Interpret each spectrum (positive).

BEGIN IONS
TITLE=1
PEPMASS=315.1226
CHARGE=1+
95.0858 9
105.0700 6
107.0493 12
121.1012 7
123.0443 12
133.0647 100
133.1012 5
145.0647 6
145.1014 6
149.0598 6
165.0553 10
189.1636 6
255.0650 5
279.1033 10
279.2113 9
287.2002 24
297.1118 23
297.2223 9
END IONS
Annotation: Ion formula C18H19O5+; adduct and structure open. Estimated probability 1.00. RT 219 s.
Chance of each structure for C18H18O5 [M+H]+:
5-Hydroxyenterolactone, O=C1OCC(Cc2cccc(O)c2)C1Cc1cc(O)cc(O)c1, p=30%
6-Hydroxyenterolactone, O=C1OCC(Cc2cccc(O)c2)C1Cc1cc(O)ccc1O, p=8%
4-Hydroxyenterolactone, O=C1OCC(Cc2cccc(O)c2)C1Cc1ccc(O)c(O)c1, p=6%
2-Hydroxyenterolactone, O=C1OCC(Cc2cccc(O)c2)C1Cc1cccc(O)c1O, p=5%
4'-Hydroxyenterolactone, O=C1OCC(Cc2ccc(O)c(O)c2)C1Cc1cccc(O)c1, p=5%
other, p=46%
Assigned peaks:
297.1118 = C18H17O4+ (loss of H2O)
255.0650 = C15H11O4+ (loss of C3H8O)
165.0553 = C9H9O3+
149.0598 = C9H9O2+
145.1014 = C11H13+
145.0647 = C10H9O+
133.1012 = C10H13+
133.0647 = C9H9O+
123.0443 = C7H7O2+
107.0493 = C7H7O+
105.0700 = C8H9+
95.0858 = C7H11+

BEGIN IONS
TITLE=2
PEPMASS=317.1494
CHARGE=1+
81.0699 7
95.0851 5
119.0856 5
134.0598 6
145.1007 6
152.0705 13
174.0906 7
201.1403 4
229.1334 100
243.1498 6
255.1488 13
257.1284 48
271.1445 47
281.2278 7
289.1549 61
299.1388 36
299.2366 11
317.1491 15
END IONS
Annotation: C17H21N2O4+; most likely C17H20N2O4 as [M+H]+. No structure assigned. Class: Tetrapyrroles and derivatives. Estimated probability 0.84. RT 225 s.
Chance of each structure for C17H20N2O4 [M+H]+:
CCC1=C(C)C(=O)NC1=Cc1[nH]c(C=O)c(CCC(=O)O)c1C (in silico), p=11%
CCC1=C(C)C(=Cc2[nH]c(C=O)c(CCC(=O)O)c2C)NC1=O (in silico), p=5%
other, p=84%
Assigned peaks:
317.1491 = C17H21N2O4+ (precursor)
299.1388 = C17H19N2O3+ (loss of H2O)
289.1549 = C16H21N2O3+ (loss of CO)
271.1445 = C16H19N2O2+ (loss of CH2O2)
257.1284 = C15H17N2O2+ (loss of C2H4O2)
255.1488 = C16H19N2O+ (loss of CH2O3)
243.1498 = C15H19N2O+ (loss of C2H2O3)
229.1334 = C14H17N2O+ (loss of C3H4O3)
174.0906 = C11H12NO+
152.0705 = C8H10NO2+
145.1007 = C11H13+
134.0598 = C8H8NO+
119.0856 = C9H11+
95.0851 = C7H11+
81.0699 = C6H9+

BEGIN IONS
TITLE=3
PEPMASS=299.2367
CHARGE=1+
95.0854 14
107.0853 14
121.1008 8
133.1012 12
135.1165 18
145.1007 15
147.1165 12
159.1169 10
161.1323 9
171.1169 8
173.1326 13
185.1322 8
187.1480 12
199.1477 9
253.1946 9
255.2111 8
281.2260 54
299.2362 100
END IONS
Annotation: Ion formula C21H31O+; adduct and structure open. Estimated probability 1.00. RT 234 s.
Assigned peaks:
299.2362 = C21H31O+ (precursor)
281.2260 = C21H29+ (loss of H2O)
255.2111 = C19H27+ (loss of C2H4O)
253.1946 = C19H25+ (loss of C2H6O)
199.1477 = C15H19+
187.1480 = C14H19+
185.1322 = C14H17+
173.1326 = C13H17+
171.1169 = C13H15+
161.1323 = C12H17+
159.1169 = C12H15+
147.1165 = C11H15+
145.1007 = C11H13+
135.1165 = C10H15+
133.1012 = C10H13+
107.0853 = C8H11+
95.0854 = C7H11+

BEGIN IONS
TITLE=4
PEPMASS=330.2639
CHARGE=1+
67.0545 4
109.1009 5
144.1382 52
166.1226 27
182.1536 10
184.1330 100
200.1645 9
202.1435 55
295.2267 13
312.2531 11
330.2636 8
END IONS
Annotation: Ion formula C18H36NO4+; adduct and structure open. Estimated probability 0.98. RT 251 s.
Assigned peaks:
330.2636 = C18H36NO4+ (precursor)
312.2531 = C18H34NO3+ (loss of H2O)
295.2267 = C18H31O3+ (loss of H2O + NH3)
202.1435 = C10H20NO3+
200.1645 = C11H22NO2+
184.1330 = C10H18NO2+
182.1536 = C11H20NO+
166.1226 = C10H16NO+
144.1382 = C8H18NO+
109.1009 = C8H13+
67.0545 = C5H7+

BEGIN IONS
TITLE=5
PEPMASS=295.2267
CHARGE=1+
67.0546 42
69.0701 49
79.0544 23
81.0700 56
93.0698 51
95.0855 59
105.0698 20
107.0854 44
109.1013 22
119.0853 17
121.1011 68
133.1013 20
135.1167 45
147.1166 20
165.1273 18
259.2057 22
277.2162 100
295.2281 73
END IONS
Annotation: Ion formula C18H31O3+; adduct and structure open. Estimated probability 1.00. RT 252 s.
Assigned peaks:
295.2281 = C18H31O3+ (precursor)
277.2162 = C18H29O2+ (loss of H2O)
259.2057 = C18H27O+ (loss of 2 H2O)
165.1273 = C11H17O+
147.1166 = C11H15+
135.1167 = C10H15+
133.1013 = C10H13+
119.0853 = C9H11+
109.1013 = C8H13+
107.0854 = C8H11+
105.0698 = C8H9+
95.0855 = C7H11+
93.0698 = C7H9+
81.0700 = C6H9+
79.0544 = C6H7+
69.0701 = C5H9+
67.0546 = C5H7+

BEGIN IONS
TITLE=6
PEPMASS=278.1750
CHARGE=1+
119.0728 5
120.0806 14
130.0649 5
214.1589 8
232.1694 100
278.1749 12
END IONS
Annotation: C16H24NO3+; most likely C16H23NO3 as [M+H]+. No structure assigned. Class: Carboxylic acids and derivatives. Estimated probability 1.00. RT 217 s.
Chance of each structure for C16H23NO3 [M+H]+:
CCCCCC(=O)CNC(Cc1ccccc1)C(=O)O (in silico), p=18%
other, p=82%
Assigned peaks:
278.1749 = C16H24NO3+ (precursor)
232.1694 = C15H22NO+ (loss of CH2O2)
214.1589 = C15H20N+ (loss of CH2O2 + H2O)
130.0649 = C9H8N+
120.0806 = C8H10N+

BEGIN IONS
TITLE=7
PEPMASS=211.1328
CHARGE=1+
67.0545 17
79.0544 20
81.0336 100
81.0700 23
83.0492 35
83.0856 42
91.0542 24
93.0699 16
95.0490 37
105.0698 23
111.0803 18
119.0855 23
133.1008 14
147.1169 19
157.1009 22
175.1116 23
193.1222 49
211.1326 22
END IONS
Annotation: Ion formula C12H19O3+; adduct and structure open. Estimated probability 1.00. RT 206 s.
Chance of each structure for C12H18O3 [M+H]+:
2-furan-octanoic acid, O=C(O)CCCCCCCc1ccco1, p=35%
other, p=65%
Assigned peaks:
211.1326 = C12H19O3+ (precursor)
193.1222 = C12H17O2+ (loss of H2O)
175.1116 = C12H15O+ (loss of 2 H2O)
157.1009 = C12H13+ (loss of 3 H2O)
147.1169 = C11H15+ (loss of CH2O2 + H2O)
133.1008 = C10H13+ (loss of C2H6O3)
119.0855 = C9H11+ (loss of C3H8O3)
111.0803 = C7H11O+
105.0698 = C8H9+
95.0490 = C6H7O+
93.0699 = C7H9+
91.0542 = C7H7+
83.0856 = C6H11+
83.0492 = C5H7O+
81.0700 = C6H9+
81.0336 = C5H5O+
79.0544 = C6H7+
67.0545 = C5H7+

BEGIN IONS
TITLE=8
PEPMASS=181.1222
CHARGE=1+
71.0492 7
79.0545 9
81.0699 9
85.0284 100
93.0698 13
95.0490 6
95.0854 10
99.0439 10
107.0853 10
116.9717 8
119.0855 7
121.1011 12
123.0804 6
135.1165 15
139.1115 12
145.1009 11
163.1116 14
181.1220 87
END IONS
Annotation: Ion formula C11H17O2+; adduct and structure open. Estimated probability 1.00. RT 237 s.
Assigned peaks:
181.1220 = C11H17O2+ (precursor)
163.1116 = C11H15O+ (loss of H2O)
145.1009 = C11H13+ (loss of 2 H2O)
139.1115 = C9H15O+ (loss of C2H2O)
135.1165 = C10H15+ (loss of CH2O2)
123.0804 = C8H11O+ (loss of C3H6O)
119.0855 = C9H11+ (loss of C2H6O2)
107.0853 = C8H11+ (loss of C3H6O2)
99.0439 = C5H7O2+ (loss of C6H10)
95.0854 = C7H11+ (loss of C4H6O2)
95.0490 = C6H7O+ (loss of C5H10O)
93.0698 = C7H9+ (loss of C4H8O2)
85.0284 = C4H5O2+ (loss of C7H12)
81.0699 = C6H9+
79.0545 = C6H7+
71.0492 = C4H7O+

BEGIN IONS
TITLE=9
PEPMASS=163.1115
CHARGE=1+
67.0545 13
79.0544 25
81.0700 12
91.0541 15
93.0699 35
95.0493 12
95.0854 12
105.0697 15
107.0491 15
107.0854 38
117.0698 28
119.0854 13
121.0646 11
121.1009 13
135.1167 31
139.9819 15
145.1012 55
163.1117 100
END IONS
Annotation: Ion formula C11H15O+; adduct and structure open. Estimated probability 1.00. RT 237 s.
Assigned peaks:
163.1117 = C11H15O+ (precursor)
145.1012 = C11H13+ (loss of H2O)
135.1167 = C10H15+ (loss of CO)
121.0646 = C8H9O+ (loss of C3H6)
119.0854 = C9H11+ (loss of C2H4O)
117.0698 = C9H9+ (loss of C2H6O)
107.0854 = C8H11+ (loss of C3H4O)
107.0491 = C7H7O+ (loss of C4H8)
105.0697 = C8H9+ (loss of C3H6O)
95.0854 = C7H11+ (loss of C4H4O)
95.0493 = C6H7O+ (loss of C5H8)
93.0699 = C7H9+ (loss of C4H6O)
91.0541 = C7H7+ (loss of C4H8O)
81.0700 = C6H9+ (loss of C5H6O)
79.0544 = C6H7+ (loss of C5H8O)
67.0545 = C5H7+ (loss of C6H8O)

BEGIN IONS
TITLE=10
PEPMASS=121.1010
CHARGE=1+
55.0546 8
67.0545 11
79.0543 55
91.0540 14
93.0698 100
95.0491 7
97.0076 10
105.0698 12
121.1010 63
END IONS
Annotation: Ion formula C9H13+; adduct and structure open. Estimated probability 1.00. RT 202 s.
Assigned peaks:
105.0698 = C8H9+ (loss of CH4)
93.0698 = C7H9+ (loss of C2H4)
91.0540 = C7H7+ (loss of C2H6)
79.0543 = C6H7+ (loss of C3H6)
67.0545 = C5H7+ (loss of C4H6)
55.0546 = C4H7+ (loss of C5H6)

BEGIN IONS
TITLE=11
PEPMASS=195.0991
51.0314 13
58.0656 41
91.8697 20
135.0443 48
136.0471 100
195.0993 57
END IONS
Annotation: Not annotated. RT 210 s.

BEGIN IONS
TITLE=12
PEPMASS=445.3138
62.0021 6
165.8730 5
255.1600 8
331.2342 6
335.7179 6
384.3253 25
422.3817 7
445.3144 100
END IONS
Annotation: Unassigned. RT 201 s.

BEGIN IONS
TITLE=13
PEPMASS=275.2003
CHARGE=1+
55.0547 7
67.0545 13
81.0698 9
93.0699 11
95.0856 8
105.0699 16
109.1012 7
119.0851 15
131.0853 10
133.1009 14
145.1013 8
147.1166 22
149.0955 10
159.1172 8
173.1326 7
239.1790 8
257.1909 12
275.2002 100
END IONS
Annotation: Ion formula C18H27O2+; adduct and structure open. Class: Fatty Acyls. Estimated probability 1.00. RT 253 s.
Assigned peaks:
275.2002 = C18H27O2+ (precursor)
239.1790 = C18H23+ (loss of 2 H2O)
173.1326 = C13H17+
159.1172 = C12H15+
149.0955 = C10H13O+
147.1166 = C11H15+
145.1013 = C11H13+
133.1009 = C10H13+
131.0853 = C10H11+
119.0851 = C9H11+
109.1012 = C8H13+
105.0699 = C8H9+
95.0856 = C7H11+
93.0699 = C7H9+
81.0698 = C6H9+
67.0545 = C5H7+
55.0547 = C4H7+

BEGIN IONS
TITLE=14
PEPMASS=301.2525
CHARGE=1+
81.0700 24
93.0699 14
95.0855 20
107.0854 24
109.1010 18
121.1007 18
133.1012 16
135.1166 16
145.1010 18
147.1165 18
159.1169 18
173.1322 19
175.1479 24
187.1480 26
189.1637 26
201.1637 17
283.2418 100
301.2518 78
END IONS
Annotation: Ion formula C21H33O+; adduct and structure open. Class: Steroids and steroid derivatives. Estimated probability 1.00. RT 249 s.
Assigned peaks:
301.2518 = C21H33O+ (precursor)
283.2418 = C21H31+ (loss of H2O)
201.1637 = C15H21+
189.1637 = C14H21+
187.1480 = C14H19+
175.1479 = C13H19+
173.1322 = C13H17+
159.1169 = C12H15+
147.1165 = C11H15+
145.1010 = C11H13+
135.1166 = C10H15+
133.1012 = C10H13+
109.1010 = C8H13+
107.0854 = C8H11+
95.0855 = C7H11+
93.0699 = C7H9+
81.0700 = C6H9+

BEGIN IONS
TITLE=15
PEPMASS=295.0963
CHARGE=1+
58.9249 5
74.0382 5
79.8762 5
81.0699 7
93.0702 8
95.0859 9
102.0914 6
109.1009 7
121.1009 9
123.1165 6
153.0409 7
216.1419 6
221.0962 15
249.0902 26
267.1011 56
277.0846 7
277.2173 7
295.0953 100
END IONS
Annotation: Ion formula C18H15O4+; adduct and structure open. Estimated probability 0.99. RT 208 s.
Assigned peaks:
295.0953 = C18H15O4+ (precursor)
267.1011 = C17H15O3+ (loss of CO)
249.0902 = C17H13O2+ (loss of CH2O2)
221.0962 = C16H13O+ (loss of C2H2O3)
93.0702 = C7H9+
81.0699 = C6H9+

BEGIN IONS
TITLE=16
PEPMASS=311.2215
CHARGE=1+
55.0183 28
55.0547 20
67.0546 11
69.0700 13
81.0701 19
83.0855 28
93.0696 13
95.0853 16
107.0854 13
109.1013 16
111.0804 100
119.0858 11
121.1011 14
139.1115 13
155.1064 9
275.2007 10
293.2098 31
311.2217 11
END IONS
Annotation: Ion formula C18H31O4+; adduct and structure open. Estimated probability 0.99. RT 249 s.
Assigned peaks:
311.2217 = C18H31O4+ (precursor)
275.2007 = C18H27O2+ (loss of 2 H2O)
155.1064 = C9H15O2+
139.1115 = C9H15O+
119.0858 = C9H11+
111.0804 = C7H11O+
109.1013 = C8H13+
107.0854 = C8H11+
95.0853 = C7H11+
93.0696 = C7H9+
83.0855 = C6H11+
81.0701 = C6H9+
69.0700 = C5H9+
67.0546 = C5H7+
55.0547 = C4H7+
55.0183 = C3H3O+

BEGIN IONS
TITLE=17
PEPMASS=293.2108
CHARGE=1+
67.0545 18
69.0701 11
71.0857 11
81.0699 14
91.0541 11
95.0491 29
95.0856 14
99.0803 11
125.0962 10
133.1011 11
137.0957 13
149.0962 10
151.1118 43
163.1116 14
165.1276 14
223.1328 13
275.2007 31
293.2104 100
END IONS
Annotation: Ion formula C18H29O3+; adduct and structure open. Class: Fatty Acyls. Estimated probability 1.00. RT 228 s.
Assigned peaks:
293.2104 = C18H29O3+ (precursor)
275.2007 = C18H27O2+ (loss of H2O)
223.1328 = C13H19O3+ (loss of C5H10)
165.1276 = C11H17O+
163.1116 = C11H15O+
151.1118 = C10H15O+
149.0962 = C10H13O+
137.0957 = C9H13O+
133.1011 = C10H13+
125.0962 = C8H13O+
99.0803 = C6H11O+
95.0856 = C7H11+
95.0491 = C6H7O+
91.0541 = C7H7+
81.0699 = C6H9+
71.0857 = C5H11+
69.0701 = C5H9+
67.0545 = C5H7+

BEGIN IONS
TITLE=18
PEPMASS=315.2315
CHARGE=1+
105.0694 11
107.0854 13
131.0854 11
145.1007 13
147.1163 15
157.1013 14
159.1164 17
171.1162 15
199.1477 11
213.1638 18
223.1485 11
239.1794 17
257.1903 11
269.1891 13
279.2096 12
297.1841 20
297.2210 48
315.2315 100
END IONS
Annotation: Ion formula C21H31O2+; adduct and structure open. Estimated probability 1.00. RT 247 s.
Chance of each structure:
Alfaxalone, CC(=O)C1CCC2C3CCC4CC(O)CCC4(C)C3C(=O)CC12C as [M+H-H2O]+, p=30%
16-Dehydropregnenolone, CC(=O)C1=CCC2C3CC=C4CC(O)CCC4(C)C3CCC12C as [M+H]+, p=15%
CC1CC2C(C(O)CC3(C)C2CCC3(C)O)C2(C)CCC(=O)C=C12 as [M+H-H2O]+, p=8%
17alpha-hydroxypregnenolone, CC(=O)C1(O)CCC2C3CC=C4CC(O)CCC4(C)C3CCC21C as [M+H-H2O]+, p=4%
other, p=43%
Assigned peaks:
315.2315 = C21H31O2+ (precursor)
297.2210 = C21H29O+ (loss of H2O)
279.2096 = C21H27+ (loss of 2 H2O)
269.1891 = C19H25O+ (loss of C2H6O)
257.1903 = C18H25O+ (loss of C3H6O)
239.1794 = C18H23+ (loss of C3H8O2)
213.1638 = C16H21+
199.1477 = C15H19+
171.1162 = C13H15+
159.1164 = C12H15+
157.1013 = C12H13+
147.1163 = C11H15+
145.1007 = C11H13+
131.0854 = C10H11+
107.0854 = C8H11+
105.0694 = C8H9+

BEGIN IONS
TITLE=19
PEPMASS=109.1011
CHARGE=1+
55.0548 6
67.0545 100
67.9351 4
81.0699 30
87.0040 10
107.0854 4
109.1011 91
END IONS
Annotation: Ion formula C8H13+; adduct and structure open. Estimated probability 1.00. RT 207 s.
Assigned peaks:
109.1011 = C8H13+ (precursor)
81.0699 = C6H9+ (loss of C2H4)
67.0545 = C5H7+ (loss of C3H6)
55.0548 = C4H7+ (loss of C4H6)

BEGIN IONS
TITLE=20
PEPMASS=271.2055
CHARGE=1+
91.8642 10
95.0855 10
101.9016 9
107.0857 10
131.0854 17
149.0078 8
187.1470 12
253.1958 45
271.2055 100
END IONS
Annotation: Ion formula C19H27O+; adduct and structure open. Estimated probability 0.90. RT 205 s.
Chance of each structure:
Androsta-3,5-dien-17-one, CC12CCC3C(CC=C4C=CCCC43C)C1CCC2=O as [M+H]+, p=16%
CC1(C)C2CCC1(C)C1(OCc3ccccc31)C2(C)C as [M+H]+, p=4%
Trestolone, CC1CC2=CC(=O)CCC2C2CCC3(C)C(O)CCC3C12 as [M+H-H2O]+, p=4%
other, p=76%
Assigned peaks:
271.2055 = C19H27O+ (precursor)
253.1958 = C19H25+ (loss of H2O)
131.0854 = C10H11+
107.0857 = C8H11+
95.0855 = C7H11+

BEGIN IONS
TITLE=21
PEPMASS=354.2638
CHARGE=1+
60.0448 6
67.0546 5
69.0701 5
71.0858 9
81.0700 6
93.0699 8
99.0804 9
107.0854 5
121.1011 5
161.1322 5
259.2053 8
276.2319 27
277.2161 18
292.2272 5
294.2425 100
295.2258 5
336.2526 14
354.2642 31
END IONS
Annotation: Ion formula C20H36NO4+; adduct and structure open. Estimated probability 1.00. RT 251 s.
Assigned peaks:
354.2642 = C20H36NO4+ (precursor)
336.2526 = C20H34NO3+ (loss of H2O)
295.2258 = C18H31O3+ (loss of C2H5NO)
294.2425 = C18H32NO2+ (loss of C2H4O2)
292.2272 = C18H30NO2+ (loss of C2H6O2)
277.2161 = C18H29O2+ (loss of C2H7NO2)
276.2319 = C18H30NO+ (loss of C2H6O3)
259.2053 = C18H27O+ (loss of C2H9NO3)
161.1322 = C12H17+
107.0854 = C8H11+
99.0804 = C6H11O+
93.0699 = C7H9+
81.0700 = C6H9+
71.0858 = C5H11+
69.0701 = C5H9+
67.0546 = C5H7+
60.0448 = C2H6NO+

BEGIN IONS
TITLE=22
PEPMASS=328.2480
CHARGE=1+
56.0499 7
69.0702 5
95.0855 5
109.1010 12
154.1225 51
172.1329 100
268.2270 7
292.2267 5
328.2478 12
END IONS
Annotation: Ion formula C18H34NO4+; adduct and structure open. Estimated probability 0.99. RT 254 s.
Assigned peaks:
328.2478 = C18H34NO4+ (precursor)
292.2267 = C18H30NO2+ (loss of 2 H2O)
268.2270 = C16H30NO2+ (loss of C2H4O2)
172.1329 = C9H18NO2+
154.1225 = C9H16NO+
109.1010 = C8H13+
95.0855 = C7H11+
69.0702 = C5H9+
56.0499 = C3H6N+

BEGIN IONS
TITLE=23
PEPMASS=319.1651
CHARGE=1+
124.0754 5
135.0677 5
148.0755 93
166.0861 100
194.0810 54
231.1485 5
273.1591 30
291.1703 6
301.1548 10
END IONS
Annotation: C17H23N2O4+; most likely C17H22N2O4 as [M+H]+. No structure assigned. Estimated probability 0.95. RT 213 s.
Assigned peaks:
301.1548 = C17H21N2O3+ (loss of H2O)
291.1703 = C16H23N2O3+ (loss of CO)
273.1591 = C16H21N2O2+ (loss of CH2O2)
231.1485 = C14H19N2O+ (loss of C3H4O3)
194.0810 = C10H12NO3+
166.0861 = C9H12NO2+
148.0755 = C9H10NO+
124.0754 = C7H10NO+

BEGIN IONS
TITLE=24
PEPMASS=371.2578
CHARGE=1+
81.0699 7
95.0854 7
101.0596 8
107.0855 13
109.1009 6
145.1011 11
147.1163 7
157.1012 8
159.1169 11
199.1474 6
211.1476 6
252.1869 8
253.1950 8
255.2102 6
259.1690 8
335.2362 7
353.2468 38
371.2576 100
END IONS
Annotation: Ion formula C24H35O3+; adduct and structure open. Class: Steroids and steroid derivatives. Estimated probability 1.00. RT 255 s.
Assigned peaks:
371.2576 = C24H35O3+ (precursor)
353.2468 = C24H33O2+ (loss of H2O)
335.2362 = C24H31O+ (loss of 2 H2O)
259.1690 = C17H23O2+
255.2102 = C19H27+
253.1950 = C19H25+
252.1869 = C19H24+•
211.1476 = C16H19+
199.1474 = C15H19+
159.1169 = C12H15+
157.1012 = C12H13+
147.1163 = C11H15+
145.1011 = C11H13+
109.1009 = C8H13+
107.0855 = C8H11+
101.0596 = C5H9O2+
95.0854 = C7H11+
81.0699 = C6H9+

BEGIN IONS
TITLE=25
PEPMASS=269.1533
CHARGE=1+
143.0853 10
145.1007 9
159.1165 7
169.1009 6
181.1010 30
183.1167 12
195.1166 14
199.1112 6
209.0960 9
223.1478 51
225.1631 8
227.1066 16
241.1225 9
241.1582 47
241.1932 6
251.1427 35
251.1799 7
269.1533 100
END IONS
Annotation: Ion formula C18H21O2+; adduct and structure open. Estimated probability 1.00. RT 227 s.
Assigned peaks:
269.1533 = C18H21O2+ (precursor)
251.1427 = C18H19O+ (loss of H2O)
241.1582 = C17H21O+ (loss of CO)
241.1225 = C16H17O2+ (loss of C2H4)
227.1066 = C15H15O2+ (loss of C3H6)
225.1631 = C17H21+ (loss of CO2)
223.1478 = C17H19+ (loss of CH2O2)
209.0960 = C15H13O+ (loss of C3H8O)
199.1112 = C14H15O+ (loss of C4H6O)
195.1166 = C15H15+ (loss of C3H6O2)
183.1167 = C14H15+ (loss of C4H6O2)
181.1010 = C14H13+ (loss of C4H8O2)
169.1009 = C13H13+
159.1165 = C12H15+
145.1007 = C11H13+
143.0853 = C11H11+

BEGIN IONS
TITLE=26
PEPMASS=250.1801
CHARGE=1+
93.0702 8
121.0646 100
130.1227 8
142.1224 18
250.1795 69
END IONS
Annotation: C15H24NO2+; most likely C15H23NO2 as [M+H]+. No structure assigned. Estimated probability 0.91. RT 203 s.
Assigned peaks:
250.1795 = C15H24NO2+ (precursor)
142.1224 = C8H16NO+
130.1227 = C7H16NO+
121.0646 = C8H9O+
93.0702 = C7H9+

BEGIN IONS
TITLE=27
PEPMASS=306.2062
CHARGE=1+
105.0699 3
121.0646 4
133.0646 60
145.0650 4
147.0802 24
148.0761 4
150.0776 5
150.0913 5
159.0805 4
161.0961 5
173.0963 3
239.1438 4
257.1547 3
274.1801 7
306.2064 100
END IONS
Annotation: Ion formula C18H28NO3+; adduct and structure open. Estimated probability 1.00. RT 217 s.
Assigned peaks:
306.2064 = C18H28NO3+ (precursor)
274.1801 = C17H24NO2+ (loss of CH4O)
239.1438 = C17H19O+ (loss of CH9NO2)
173.0963 = C12H13O+
161.0961 = C11H13O+
159.0805 = C11H11O+
150.0913 = C9H12NO+
148.0761 = C9H10NO+
147.0802 = C10H11O+
145.0650 = C10H9O+
133.0646 = C9H9O+
121.0646 = C8H9O+
105.0699 = C8H9+

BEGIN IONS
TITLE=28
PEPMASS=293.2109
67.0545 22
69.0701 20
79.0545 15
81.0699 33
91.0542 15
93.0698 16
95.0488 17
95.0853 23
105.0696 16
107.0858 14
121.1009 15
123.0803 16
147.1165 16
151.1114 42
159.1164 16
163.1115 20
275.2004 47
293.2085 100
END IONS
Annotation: Unknown. RT 252 s.

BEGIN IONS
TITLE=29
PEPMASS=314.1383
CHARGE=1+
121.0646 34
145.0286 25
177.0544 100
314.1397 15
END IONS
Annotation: Ion formula C18H20NO4+; adduct and structure open. Class: Phenols. Estimated probability 1.00. RT 212 s.
Assigned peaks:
314.1397 = C18H20NO4+ (precursor)
177.0544 = C10H9O3+
145.0286 = C9H5O2+
121.0646 = C8H9O+

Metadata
Source given for the study: environmental samples
Mass spectrometer: Q Exactive
Method: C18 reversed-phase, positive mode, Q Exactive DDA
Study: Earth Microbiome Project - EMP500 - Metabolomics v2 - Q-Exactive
